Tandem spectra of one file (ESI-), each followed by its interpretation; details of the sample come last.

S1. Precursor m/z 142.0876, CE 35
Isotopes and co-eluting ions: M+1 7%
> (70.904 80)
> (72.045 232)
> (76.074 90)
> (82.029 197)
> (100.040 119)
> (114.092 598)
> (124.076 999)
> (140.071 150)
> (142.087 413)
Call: The ion is C7H12NO2-. Estimated probability 1.00. Observed at 192 s.

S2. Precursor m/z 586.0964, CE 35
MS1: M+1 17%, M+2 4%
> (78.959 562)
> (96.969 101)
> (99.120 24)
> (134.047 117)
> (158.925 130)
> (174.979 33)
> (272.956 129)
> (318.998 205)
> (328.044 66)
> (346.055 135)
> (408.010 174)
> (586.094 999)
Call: C17H26N5O14P2-; most likely C17H27N5O14P2 as [M-H]-. No structure assigned. Class: Purine nucleotides. Estimated probability 0.99. Observed at 233 s.
Candidates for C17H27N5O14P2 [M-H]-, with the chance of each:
- 0.09 CCOC1OC(COP(=O)(O)OP(=O)(O)OCC2OC(n3cnc4c(N)ncnc43)C(O)C2O)C(O)C1O
- 0.07 CC1OC(COP(=O)(O)OP(=O)(O)OCC2OC(n3cnc4c(N)ncnc43)C(O)C2O)C(O)C(O)C1O (in silico)
- 0.04 Nc1ncnc2c1ncn2C1OC(COP(=O)(O)OP(=O)(O)OC2CC(CO)C(O)C(O)C2O)C(O)C1O
- 0.80 something else

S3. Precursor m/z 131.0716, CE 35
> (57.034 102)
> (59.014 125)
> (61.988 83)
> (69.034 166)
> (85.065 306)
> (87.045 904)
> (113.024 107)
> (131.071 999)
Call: The ion is C6H11O3-. Estimated probability 1.00. Observed at 321 s.

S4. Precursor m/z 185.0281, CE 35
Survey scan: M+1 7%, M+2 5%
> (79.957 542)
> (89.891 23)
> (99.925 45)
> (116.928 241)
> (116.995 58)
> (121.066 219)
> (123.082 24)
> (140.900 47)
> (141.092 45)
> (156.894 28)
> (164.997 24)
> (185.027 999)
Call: C8H9O3S-; most likely C8H10O3S as [M-H]-. No structure assigned. Estimated probability 0.98. Observed at 321 s.
Candidates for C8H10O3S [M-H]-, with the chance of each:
- 0.12 2,3-dimethylbenzenesulfonic acid, Cc1cccc(S(=O)(=O)O)c1C
- 0.05 2,4-Dimethylbenzenesulfonic acid, Cc1ccc(S(=O)(=O)O)c(C)c1
- 0.05 2,6-dimethylbenzenesulfonic acid, Cc1cccc(C)c1S(=O)(=O)O
- 0.03 4-ethylphenylsulfonic acid, CCc1ccc(S(=O)(=O)O)cc1
- 0.75 something else

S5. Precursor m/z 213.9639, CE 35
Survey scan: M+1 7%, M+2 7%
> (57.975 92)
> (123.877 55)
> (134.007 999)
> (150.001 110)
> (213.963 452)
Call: C7H4NO3S2-; most likely C7H5NO3S2 as [M-H]-. No structure assigned. Class: Benzothiazoles. Estimated probability 1.00. Observed at 322 s.
Candidates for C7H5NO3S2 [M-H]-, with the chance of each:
- 0.25 2-Benzothiazolesulfonic acid, O=S(=O)(O)c1nc2ccccc2s1
- 0.75 something else

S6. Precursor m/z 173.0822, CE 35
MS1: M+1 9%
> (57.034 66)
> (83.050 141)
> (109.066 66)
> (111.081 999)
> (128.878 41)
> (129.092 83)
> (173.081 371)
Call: Neutral formula C8H14O4 ([M-H]-); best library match Suberic acid, SMILES O=C(O)CCCCCCC(=O)O. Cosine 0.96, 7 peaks. Observed at 324 s.

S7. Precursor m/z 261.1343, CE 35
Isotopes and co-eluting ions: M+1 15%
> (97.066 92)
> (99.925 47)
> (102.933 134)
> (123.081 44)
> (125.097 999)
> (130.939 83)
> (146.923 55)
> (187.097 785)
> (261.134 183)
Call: The ion is C12H21O6-. Class: Hydroxy acids and derivatives. Estimated probability 1.00. Observed at 339 s.

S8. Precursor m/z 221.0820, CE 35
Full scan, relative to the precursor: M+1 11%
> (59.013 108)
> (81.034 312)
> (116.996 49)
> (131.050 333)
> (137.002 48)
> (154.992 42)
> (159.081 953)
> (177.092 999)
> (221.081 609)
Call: C12H13O4-; most likely C12H14O4 as [M-H]-. No structure assigned. Estimated probability 0.99. Observed at 361 s.

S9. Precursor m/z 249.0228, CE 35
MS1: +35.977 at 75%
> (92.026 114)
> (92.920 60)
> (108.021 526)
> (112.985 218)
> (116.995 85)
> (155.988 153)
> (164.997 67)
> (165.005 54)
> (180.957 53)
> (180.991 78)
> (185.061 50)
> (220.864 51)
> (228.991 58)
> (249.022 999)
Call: The ion is C12H9O4S-. Class: Benzene and substituted derivatives. Estimated probability 0.99. Observed at 361 s.

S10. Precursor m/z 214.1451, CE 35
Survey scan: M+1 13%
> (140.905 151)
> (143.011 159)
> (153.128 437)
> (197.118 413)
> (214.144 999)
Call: The ion is C11H20NO3-. Class: Carboxylic acids and derivatives. Estimated probability 0.97. Observed at 366 s.

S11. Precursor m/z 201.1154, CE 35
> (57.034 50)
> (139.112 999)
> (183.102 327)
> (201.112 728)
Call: C10H17O4-; most likely C10H18O4 as [M-H]-. No structure assigned. Estimated probability 0.90. Observed at 379 s.
Candidates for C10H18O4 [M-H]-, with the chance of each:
- 0.16 Sebacic acid, O=C(O)CCCCCCCCC(=O)O
- 0.84 something else

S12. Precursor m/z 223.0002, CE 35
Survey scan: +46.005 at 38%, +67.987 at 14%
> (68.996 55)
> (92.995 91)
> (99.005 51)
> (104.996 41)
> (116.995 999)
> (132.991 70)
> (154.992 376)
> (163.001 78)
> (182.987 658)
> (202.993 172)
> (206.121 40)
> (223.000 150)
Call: C6H2F7O-; most likely C6H3F7O as [M-H]-. No structure assigned. Estimated probability 0.91. Observed at 400 s.

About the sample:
Sample origin: Homo sapiens
Instrument: Thermo Orbitrap Fusion Lumos Tribrid
Study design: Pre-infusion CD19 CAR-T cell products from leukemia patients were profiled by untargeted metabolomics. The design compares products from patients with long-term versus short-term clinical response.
Sample: method: reversed-phase negative mode; material: pre-infusion CD19 CAR-T cells; clinical group: leukemia; outcome: Short term responders; sample source: CAR-T cells
Dataset: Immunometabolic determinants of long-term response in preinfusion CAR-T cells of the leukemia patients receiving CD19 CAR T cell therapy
